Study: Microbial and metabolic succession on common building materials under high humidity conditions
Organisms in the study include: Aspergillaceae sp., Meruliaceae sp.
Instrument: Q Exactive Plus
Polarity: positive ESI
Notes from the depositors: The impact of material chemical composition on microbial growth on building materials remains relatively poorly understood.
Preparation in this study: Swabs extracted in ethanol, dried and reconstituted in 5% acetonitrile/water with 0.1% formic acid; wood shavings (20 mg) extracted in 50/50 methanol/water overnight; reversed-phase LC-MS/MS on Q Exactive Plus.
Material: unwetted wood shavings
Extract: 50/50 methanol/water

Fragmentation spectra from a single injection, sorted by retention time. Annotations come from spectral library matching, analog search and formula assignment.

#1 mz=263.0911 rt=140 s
263.090 999 [precursor] | 191.034 626 [C10H7O4+ (loss of C4H8O)] | 245.080 259 [C14H13O4+ (loss of H2O)] | 87.044 146 [C4H7O2+] | 191.099 71 | 114.092 61 | 128.147 59
Assignment: Ion C14H15O5+, likely [M+H]+ of C14H14O5; structure open. Likely class: Coumarins and derivatives. Confidence 0.93.

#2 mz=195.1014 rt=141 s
81.033 999 [C5H5O+] | 163.075 646 [C10H11O2+ (loss of CH4O)] | 109.028 280 [C6H5O2+ (loss of C5H10O)] | 89.060 204 | 177.091 188 [C11H13O2+ (loss of H2O)] | 135.926 126 | 135.044 101 [C8H7O2+ (loss of C3H8O)] | 113.940 101 | 163.039 88 | 177.164 76
Assignment: The ion is C11H15O3+. Confidence 0.99.

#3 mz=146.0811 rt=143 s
146.081 999 [precursor] | 100.076 967 [C5H10NO+ (loss of CH2O2)] | 128.951 382 | 96.961 197 | 82.065 167 [C5H8N+ (loss of CH2O2 + H2O)] | 105.954 145 | 73.065 63 [C4H9O+ (loss of C2H3NO2)] | 128.071 63 [C6H10NO2+ (loss of H2O)] | 75.026 63 | 81.070 61
Assignment: Ion C6H12NO3+, likely [M+H]+ of C6H11NO3; structure open. Likely class: Carboxylic acids and derivatives. Confidence 0.93.

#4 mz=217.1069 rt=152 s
155.070 999 [C8H11O3+ (loss of C2H6O2)] | 173.081 838 [C8H13O4+ (loss of C2H4O)] | 217.107 566 [precursor] | 111.044 541 [C6H7O2+] | 83.049 224 [C5H7O+] | 69.070 165 [C5H9+] | 101.060 117 [C5H9O2+] | 111.117 88 [C8H15+] | 199.096 73 [C10H15O4+ (loss of H2O)] | 89.060 57 [C4H9O2+]
Assignment: The ion is C10H17O5+. Confidence 0.99.

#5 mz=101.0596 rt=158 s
55.055 999 [C4H7+ (loss of CH2O2)] | 83.049 871 [C5H7O+ (loss of H2O)] | 101.060 557 [precursor] | 56.965 501 | 70.012 327 | 59.049 181 [C3H7O+ (loss of C2H2O)] | 74.096 179 | 83.085 116 | 60.044 86 | 61.007 81
Assignment: Ion C5H9O2+, likely [M+H]+ of C5H8O2; structure open. Confidence 0.95.
Structure candidates for C5H8O2 [M+H]+, most likely first: Acetylacetone, CC(=O)CC(C)=O, p=0.18; 3,3-Dimethylacrylic acid, CC(C)=CC(=O)O, p=0.06; Glutaraldehyde, O=CCCCC=O, p=0.05; Gamma-Valerolactone, CC1CCC(=O)O1, p=0.05; 4-Oxopentanal, CC(=O)CCC=O, p=0.04; not listed, p=0.62

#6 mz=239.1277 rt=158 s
105.033 999 [C7H5O+] | 163.075 750 [C10H11O2+ (loss of C3H8O2)] | 59.049 322 [C3H7O+] | 89.059 133 [C4H9O2+] | 73.028 79 [C3H5O2+] | 91.054 75 [C7H7+] | 87.044 63 [C4H7O2+] | 119.085 56 [C9H11+] | 221.084 52 | 103.075 51 [C5H11O2+]
Assignment: Ion C13H19O4+, likely [M+H]+ of C13H18O4; structure open. Confidence 0.98.
Structure candidates for C13H18O4 [M+H]+, most likely first: 2-[2-(2-methoxyethoxy)ethoxy]-1-phenylethanone, COCCOCCOCC(=O)c1ccccc1, p=0.14; 1-(2-hydroxypropoxy)propan-2-yl benzoate, CC(O)COCC(C)OC(=O)c1ccccc1, p=0.09; not listed, p=0.77

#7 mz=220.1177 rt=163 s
139.075 999 [C8H11O2+ (loss of CH7NO3)] | 167.070 451 [C9H11O3+ (loss of 2 H2O + NH3)] | 111.080 333 [C7H11O+] | 89.060 294 [C4H9O2+] | 134.995 157 | 121.065 156 [C8H9O+ (loss of CH9NO4)] | 57.070 102 [C4H9+] | 130.966 101 | 83.085 96 [C6H11+] | 192.065 74
Assignment: Ion C9H18NO5+, likely [M+NH4]+ of C9H14O5; structure open. Confidence 0.98.

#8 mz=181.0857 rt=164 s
137.060 999 [C8H9O2+ (loss of C2H4O)] | 151.075 272 [C9H11O2+ (loss of CH2O)] | 119.049 211 [C8H7O+ (loss of C2H6O2)] | 145.930 200 | 163.940 180 | 111.968 117 | 91.054 85 [C7H7+ (loss of C3H6O3)] | 138.063 72 | 73.945 66 | 105.033 66 [C7H5O+ (loss of C3H8O2)]
Assignment: The ion is C10H13O3+. Confidence 1.00.
Structure candidates for C10H12O3 [M+H]+, most likely first: Coniferyl alcohol, COc1cc(C=CCO)ccc1O, p=0.11; not listed, p=0.89

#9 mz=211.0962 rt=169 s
149.060 999 [C9H9O2+ (loss of C2H6O2)] | 167.070 721 [C9H11O3+ (loss of C2H4O)] | 105.033 453 [C7H5O+] | 181.086 238 [C10H13O3+ (loss of CH2O)] | 81.033 149 [C5H5O+] | 121.065 145 [C8H9O+ (loss of C3H6O3)] | 109.028 106 [C6H5O2+] | 91.054 68 [C7H7+] | 95.085 55 [C7H11+] | 87.044 52 [C4H7O2+]
Assignment: The ion is C11H15O4+. Confidence 1.00.

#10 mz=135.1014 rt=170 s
73.065 999 [C4H9O+ (loss of C2H6O2)] | 89.060 211 [C4H9O2+ (loss of C2H6O)] | 74.068 37
Assignment: The ion is C6H15O3+. Confidence 1.00.

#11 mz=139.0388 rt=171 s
111.044 999 [C6H7O2+ (loss of CO)] | 84.960 673 | 98.961 601 | 93.033 472 [C6H5O+ (loss of CH2O2)] | 65.039 439 [C5H5+ (loss of C2H2O3)] | 83.049 420 [C5H7O+ (loss of C2O2)] | 139.039 395 [precursor] | 56.965 354 | 93.070 273 | 121.028 235 [C7H5O2+ (loss of H2O)]
Assignment: The ion is C7H7O3+. Confidence 1.00.

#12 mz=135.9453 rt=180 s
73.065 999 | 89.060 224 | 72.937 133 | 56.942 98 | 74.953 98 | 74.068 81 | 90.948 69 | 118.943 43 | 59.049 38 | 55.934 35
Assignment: No annotation.

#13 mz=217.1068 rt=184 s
155.070 999 [C8H11O3+ (loss of C2H6O2)] | 173.081 822 [C8H13O4+ (loss of C2H4O)] | 217.106 625 [precursor] | 111.044 512 [C6H7O2+] | 83.049 226 [C5H7O+] | 69.070 150 [C5H9+] | 101.059 101 [C5H9O2+] | 111.117 85 [C8H15+] | 201.078 81 | 199.096 71 [C10H15O4+ (loss of H2O)]
Assignment: The ion is C10H17O5+. Confidence 0.99.

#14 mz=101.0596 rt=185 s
83.049 999 [C5H7O+ (loss of H2O)] | 55.055 967 [C4H7+ (loss of CH2O2)] | 56.965 585 | 101.060 498 [precursor] | 59.049 377 [C3H7O+ (loss of C2H2O)] | 70.013 303 | 74.096 300 | 83.086 234 | 74.060 145 | 58.065 140
Assignment: The ion is C5H9O2+. Possibly formed in the source. Confidence 1.00.

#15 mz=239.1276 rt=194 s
105.033 999 [C7H5O+] | 163.075 694 [C10H11O2+ (loss of C3H8O2)] | 59.049 313 [C3H7O+] | 117.959 257 | 149.059 67 [C9H9O2+ (loss of C4H10O2)] | 221.083 58 | 119.086 55 [C9H11+] | 91.054 53 [C7H7+] | 103.075 49 [C5H11O2+] | 113.964 48
Assignment: Ion C13H19O4+, likely [M+H]+ of C13H18O4; structure open. Confidence 0.97.
Structure candidates for C13H18O4 [M+H]+, most likely first: 2-[2-(2-methoxyethoxy)ethoxy]-1-phenylethanone, COCCOCCOCC(=O)c1ccccc1, p=0.14; 1-(2-hydroxypropoxy)propan-2-yl benzoate, CC(O)COCC(C)OC(=O)c1ccccc1, p=0.09; not listed, p=0.77

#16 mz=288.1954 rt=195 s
119.085 999 [C9H11+] | 135.080 347 [C9H11O+] | 107.049 327 [C7H7O+] | 69.070 210 [C5H9+] | 193.086 197 | 153.054 91 | 133.065 78 [C9H9O+] | 111.117 75 [C8H15+] | 91.054 74 [C7H7+] | 167.071 73
Assignment: Ion C18H26NO2+, likely [M+NH4]+ of C18H22O2; structure open. Likely class: Benzene and substituted derivatives. Confidence 0.93.
Structure candidates for C18H22O2 [M+NH4]+, most likely first: Dicumyl peroxide, CC(C)(OOC(C)(C)c1ccccc1)c1ccccc1, p=0.10; not listed, p=0.90

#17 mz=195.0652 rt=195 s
81.033 999 [C5H5O+] | 153.055 987 [C8H9O3+ (loss of C2H2O)] | 163.075 480 | 149.060 472 [C9H9O2+ (loss of CH2O2)] | 125.060 325 [C7H9O2+ (loss of C3H2O2)] | 177.091 315 | 109.028 311 [C6H5O2+ (loss of C4H6O2)] | 89.060 200 | 163.039 116 [C9H7O3+ (loss of CH4O)] | 177.055 111 [C10H9O3+ (loss of H2O)]
Assignment: The ion is C10H11O4+. Confidence 1.00.

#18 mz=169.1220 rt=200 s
107.085 999 [C8H11+ (loss of C2H6O2)] | 128.950 773 | 93.070 690 [C7H9+ (loss of C3H8O2)] | 123.117 534 [C9H15+ (loss of CH2O2)] | 125.059 503 [C7H9O2+ (loss of C3H8)] | 141.054 468 | 133.101 441 [C10H13+ (loss of 2 H2O)] | 151.038 383 | 81.070 367 [C6H9+ (loss of C4H8O2)] | 107.960 354
Assignment: Ion C10H17O2+, likely [M+H]+ of C10H16O2; structure open. Confidence 0.92.

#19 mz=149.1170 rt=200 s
73.065 999 [C4H9O+ (loss of C3H8O2)] | 59.049 567 [C3H7O+ (loss of C4H10O2)] | 121.028 434 | 130.966 269 | 132.003 252 | 89.940 170 | 121.065 122 | 105.033 111 | 131.049 83 | 104.008 80
Assignment: Ion C7H17O3+, likely [M+H]+ of C7H16O3; structure open. Likely class: Organooxygen compounds. Confidence 0.98.

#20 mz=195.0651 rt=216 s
81.033 999 [C5H5O+] | 163.075 462 | 109.028 357 [C6H5O2+ (loss of C4H6O2)] | 177.091 333 | 89.060 172 | 153.055 147 [C8H9O3+ (loss of C2H2O)] | 165.055 142 [C9H9O3+ (loss of CH2O)] | 135.044 137 [C8H7O2+ (loss of C2H4O2)] | 163.039 121 [C9H7O3+ (loss of CH4O)] | 177.055 71 [C10H9O3+ (loss of H2O)]
Assignment: The ion is C10H11O4+. Confidence 0.99.

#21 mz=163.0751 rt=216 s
163.075 999 [precursor] | 105.033 817 [C7H5O+ (loss of C3H6O)] | 121.065 495 [C8H9O+ (loss of C2H2O)] | 145.065 404 [C10H9O+ (loss of H2O)] | 131.049 381 [C9H7O+ (loss of CH4O)] | 89.060 347 | 84.959 335 | 57.070 237 | 103.054 210 [C8H7+ (loss of C2H4O2)] | 119.975 159
Assignment: The ion is C10H11O2+. Confidence 1.00. Possibly an in-source product of 20.

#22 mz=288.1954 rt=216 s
119.086 999 [C9H11+] | 107.049 361 [C7H7O+] | 135.080 349 [C9H11O+] | 69.070 259 [C5H9+] | 167.070 206 | 193.085 167 | 111.117 100 [C8H15+] | 91.054 89 [C7H7+] | 95.049 88 [C6H7O+] | 153.054 85
Assignment: Ion C18H26NO2+, likely [M+NH4]+ of C18H22O2; structure open. Likely class: Benzene and substituted derivatives. Confidence 0.93.
Structure candidates for C18H22O2 [M+NH4]+, most likely first: Dicumyl peroxide, CC(C)(OOC(C)(C)c1ccccc1)c1ccccc1, p=0.10; not listed, p=0.90

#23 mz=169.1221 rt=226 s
107.085 999 [C8H11+ (loss of C2H6O2)] | 128.951 718 | 93.070 664 [C7H9+ (loss of C3H8O2)] | 123.117 618 [C9H15+ (loss of CH2O2)] | 141.054 562 | 133.101 521 [C10H13+ (loss of 2 H2O)] | 81.070 475 [C6H9+ (loss of C4H8O2)] | 107.960 432 | 96.961 328 | 109.101 321 [C8H13+ (loss of C2H4O2)]
Assignment: Ion C10H17O2+, likely [M+H]+ of C10H16O2; structure open. Confidence 0.93.

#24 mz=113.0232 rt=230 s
95.013 999 [C5H3O2+ (loss of H2O)] | 113.023 404 [precursor] | 79.054 155 | 67.054 138 | 72.937 120 | 96.081 110 | 69.070 58 | 69.034 56 [C4H5O+ (loss of CO2)] | 96.016 45 | 95.049 43
Assignment: Ion C5H5O3+, likely [M+H]+ of C5H4O3; structure open. Likely class: Furans. Confidence 1.00.
Structure candidates for C5H4O3 [M+H]+, most likely first: 2-Furoic acid, O=C(O)c1ccco1, p=0.36; 3-Furoic acid, O=C(O)c1ccoc1, p=0.03; not listed, p=0.61

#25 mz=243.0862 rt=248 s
140.047 999 [C7H8O3+•] | 155.070 993 [C8H11O3+ (loss of C3H4O3)] | 181.049 931 [C9H9O4+ (loss of C2H6O2)] | 207.065 408 [C11H11O4+ (loss of 2 H2O)] | 193.049 380 [C10H9O4+ (loss of CH6O2)] | 165.054 263 [C9H9O3+ (loss of C2H6O3)] | 195.064 241 [C10H11O4+ (loss of CH4O2)] | 137.060 238 [C8H9O2+] | 126.972 182 | 123.044 180 [C7H7O2+]
Assignment: Ion C11H15O6+, likely [M+H]+ of C11H14O6; structure open. Likely class: Organooxygen compounds. Confidence 0.98.
Structure candidates for C11H14O6 [M+H]+, most likely first: 2,3-dihydroxy-1-(4-hydroxy-3,5-dimethoxyphenyl)propan-1-one, COc1cc(C(=O)C(O)CO)cc(OC)c1O, p=0.48; methyl 2-hydroxy-2-(4-hydroxy-3,5-dimethoxyphenyl)acetate, COC(=O)C(O)c1cc(OC)c(O)c(OC)c1, p=0.04; not listed, p=0.48

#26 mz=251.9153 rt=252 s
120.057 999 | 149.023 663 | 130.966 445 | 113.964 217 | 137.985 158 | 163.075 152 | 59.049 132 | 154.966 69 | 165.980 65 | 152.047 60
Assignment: Unknown.

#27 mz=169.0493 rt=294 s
141.054 999 [C7H9O3+ (loss of CO)] | 169.049 722 [precursor] | 109.028 523 [C6H5O2+ (loss of C2H4O2)] | 128.951 180 | 126.031 145 [C6H6O3+•] | 107.085 129 | 81.033 102 [C5H5O+ (loss of C3H4O3)] | 93.070 95 | 154.026 88 | 133.101 74
Assignment: Ion C8H9O4+, likely [M+H]+ of C8H8O4; structure open. Confidence 0.99.
Structure candidates for C8H8O4 [M+H]+, most likely first: 2,6-Dimethoxyquinone, COC1=CC(=O)C=C(OC)C1=O, p=0.16; 2,5-Dimethoxy-1,4-benzoquinone, COC1=CC(=O)C(OC)=CC1=O, p=0.10; 4,5-dimethoxycyclohexa-3,5-diene-1,2-dione, COC1=CC(=O)C(=O)C=C1OC, p=0.04; 3,5-dimethoxycyclohexa-3,5-diene-1,2-dione, COC1=CC(=O)C(=O)C(OC)=C1, p=0.04; not listed, p=0.66

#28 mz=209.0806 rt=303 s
177.054 999 [C10H9O3+ (loss of CH4O)] | 149.060 599 [C9H9O2+ (loss of C2H4O2)] | 191.071 581 [C11H11O3+ (loss of H2O)] | 121.065 478 [C8H9O+ (loss of C3H4O3)] | 209.080 456 [precursor] | 59.049 452 | 84.960 414 | 145.029 370 [C9H5O2+ (loss of C2H8O2)] | 55.018 346 [C3H3O+] | 131.049 301 [C9H7O+ (loss of C2H6O3)]
Assignment: C11H12O4, [M+H]+: Sinapaldehyde or an isomer (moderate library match). COc1cc(C=CC=O)cc(OC)c1O. Class: Benzenoids > Phenols.

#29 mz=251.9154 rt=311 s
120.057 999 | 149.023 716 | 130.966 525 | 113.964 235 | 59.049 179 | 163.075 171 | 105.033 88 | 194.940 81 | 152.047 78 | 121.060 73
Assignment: No confident match or formula.

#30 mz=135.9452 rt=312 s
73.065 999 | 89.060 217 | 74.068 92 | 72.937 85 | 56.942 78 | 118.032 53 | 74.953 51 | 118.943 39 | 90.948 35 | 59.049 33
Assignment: Unknown.

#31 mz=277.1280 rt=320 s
157.049 999 [C7H9O4+] | 115.039 264 [C5H7O3+] | 129.018 221 [C5H5O4+] | 115.964 89 | 133.050 54 [C5H9O4+] | 158.053 54 | 111.008 51 [C5H3O3+] | 113.964 51 | 105.018 42 [C3H5O4+] | 195.923 32
Assignment: Triethyl citrate, C12H20O7, [M+H]+, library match (level 2). SMILES CCOC(=O)CC(O)(CC(=O)OCC)C(=O)OCC. Compound class: Carboxylic acids and derivatives.

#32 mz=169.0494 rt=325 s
141.054 999 [C7H9O3+ (loss of CO)] | 169.049 597 [precursor] | 109.028 285 [C6H5O2+ (loss of C2H4O2)] | 126.031 134 [C6H6O3+•] | 154.026 90 | 142.058 57 | 107.085 56 | 81.033 54 [C5H5O+ (loss of C3H4O3)] | 128.950 54 | 93.070 32
Assignment: Ion C8H9O4+, likely [M+H]+ of C8H8O4; structure open. Confidence 0.82.
Structure candidates for C8H8O4 [M+H]+, most likely first: 2,6-Dimethoxyquinone, COC1=CC(=O)C=C(OC)C1=O, p=0.30; 2,5-Dimethoxy-1,4-benzoquinone, COC1=CC(=O)C(OC)=CC1=O, p=0.17; 4,5-dimethoxycyclohexa-3,5-diene-1,2-dione, COC1=CC(=O)C(=O)C=C1OC, p=0.09; 3,5-dimethoxycyclohexa-3,5-diene-1,2-dione, COC1=CC(=O)C(=O)C(OC)=C1, p=0.05; not listed, p=0.39

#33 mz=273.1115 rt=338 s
137.060 999 [C8H9O2+] | 107.049 433 [C7H7O+] | 209.960 102 | 197.937 87 | 225.089 60 | 123.020 58 | 191.131 52 | 115.893 52
Assignment: The ion is C16H17O4+. Confidence 0.99.

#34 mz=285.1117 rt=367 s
253.085 999 [C16H13O3+ (loss of CH4O)] | 225.091 659 [C15H13O2+ (loss of C2H4O2)] | 285.110 467 [precursor] | 161.096 290 [C11H13O+] | 131.049 250 [C9H7O+] | 254.090 244 | 98.984 147 | 160.976 142 | 191.070 119 [C11H11O3+ (loss of C6H6O)] | 63.000 102
Assignment: The ion is C17H17O4+. Confidence 1.00.

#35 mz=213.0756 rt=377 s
140.047 999 [C7H8O3+•] | 155.070 885 [C8H11O3+ (loss of C2H2O2)] | 163.039 735 [C9H7O3+ (loss of CH6O2)] | 107.049 552 [C7H7O+] | 136.922 427 | 135.044 383 [C8H7O2+ (loss of C2H6O3)] | 167.070 340 [C9H11O3+ (loss of CH2O2)] | 151.039 268 [C8H7O3+ (loss of C2H6O2)] | 154.932 229 | 84.960 215
Assignment: Ion C10H13O5+, likely [M+H]+ of C10H12O5; structure open. Confidence 0.97.
Structure candidates for C10H12O5 [M+H]+, most likely first: Danielone, COc1cc(C(=O)CO)cc(OC)c1O, p=0.34; not listed, p=0.66

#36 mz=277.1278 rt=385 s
157.049 999 [C7H9O4+] | 115.039 276 [C5H7O3+] | 129.018 226 [C5H5O4+] | 115.964 85 | 133.050 77 [C5H9O4+] | 139.002 64 | 213.924 55 | 113.963 54 | 111.008 54 [C5H3O3+] | 158.053 41
Assignment: Neutral formula C12H20O7 ([M+H]+); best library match Triethyl citrate, SMILES CCOC(=O)CC(O)(CC(=O)OCC)C(=O)OCC. (Organic acids and derivatives / Carboxylic acids and derivatives)

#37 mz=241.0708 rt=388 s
151.039 999 [C8H7O3+ (loss of C3H6O3)] | 205.050 693 [C11H9O4+ (loss of 2 H2O)] | 59.049 152 [C3H7O+] | 81.070 108 [C6H9+] | 125.060 103 [C7H9O2+] | 159.945 103 | 177.054 93 [C10H9O3+ (loss of CH2O2 + H2O)] | 141.959 77 | 153.054 76 [C8H9O3+ (loss of C3H4O3)] | 200.199 74
Assignment: Ion C11H13O6+, likely [M+H]+ of C11H12O6; structure open. Confidence 0.94.

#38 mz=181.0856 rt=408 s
149.059 999 [C9H9O2+ (loss of CH4O)] | 145.929 244 | 163.940 195 | 111.968 171 | 181.086 107 [precursor] | 105.935 73 | 73.945 70 | 135.945 69 | 55.935 69 | 105.033 67 [C7H5O+ (loss of C3H8O2)]
Assignment: The ion is C10H13O3+. Confidence 0.99.
